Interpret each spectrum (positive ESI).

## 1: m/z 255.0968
mz 139.050 intensity 100 = C6H7N2O2+ loss of C5H8O3, mz 121.040 intensity 64 = C6H5N2O+ loss of C5H10O4, mz 255.097 intensity 18 = C11H15N2O5+ (precursor), mz 93.045 intensity 9 = C5H5N2+ loss of C6H10O5, mz 122.042 intensity 7, mz 140.052 intensity 7, mz 237.087 intensity 5 = C11H13N2O4+ loss of H2O, mz 196.060 intensity 4 = C9H10NO4+ loss of C2H5NO, mz 152.082 intensity 4, mz 95.062 intensity 3, mz 137.046 intensity 3, mz 162.077 intensity 3, mz 163.082 intensity 3
-> Ion formula C11H15N2O5+; adduct and structure open. It comes off at 21 s.

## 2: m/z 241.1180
mz 139.049 intensity 100 = C6H7N2O2+ loss of C5H10O2, mz 121.039 intensity 94 = C6H5N2O+ loss of C5H12O3, mz 93.044 intensity 20 = C5H5N2+ loss of C6H12O4, mz 127.051 intensity 14 = C5H7N2O2+ loss of C6H10O2, mz 122.043 intensity 13, mz 169.033 intensity 12, mz 136.075 intensity 7 = C8H10NO+ loss of C3H7NO3, mz 95.058 intensity 7, mz 181.093 intensity 7, mz 167.024 intensity 7, mz 132.087 intensity 7, mz 108.078 intensity 6, mz 129.074 intensity 5, mz 165.102 intensity 5 = C9H13N2O+ loss of C2H4O3, mz 194.077 intensity 5, mz 126.053 intensity 5, mz 130.086 intensity 5 = C6H12NO2+ loss of C5H5NO2, mz 180.090 intensity 5
-> Ion C11H17N2O4+, likely [M+H]+ of C11H16N2O4; structure open. It comes off at 26 s.

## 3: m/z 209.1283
mz 149.108 intensity 100 = C9H13N2+ loss of C2H4O2, mz 191.119 intensity 21 = C11H15N2O+ loss of H2O, mz 150.112 intensity 20, mz 133.076 intensity 9 = C8H9N2+ loss of C3H8O2, mz 86.097 intensity 8 = C5H12N+ loss of C6H5NO2, mz 209.127 intensity 7 = C11H17N2O2+ (precursor), mz 145.075 intensity 7, mz 146.075 intensity 7, mz 173.075 intensity 7, mz 96.081 intensity 7 = C6H10N+ loss of C5H7NO2, mz 168.056 intensity 7, mz 80.065 intensity 7, mz 105.065 intensity 7 = C3H9N2O2+ loss of C8H8, mz 164.081 intensity 6, mz 137.109 intensity 6, mz 109.099 intensity 6, mz 206.012 intensity 6, mz 161.104 intensity 6
-> Ion formula C11H17N2O2+; adduct and structure open. It comes off at 40 s.

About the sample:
Organism: Mus musculus
Instrument: impact
Extract: methanol-water (1:1)
Material: caecum tissue
Method: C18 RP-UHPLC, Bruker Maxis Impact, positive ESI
Health: healthy
Title: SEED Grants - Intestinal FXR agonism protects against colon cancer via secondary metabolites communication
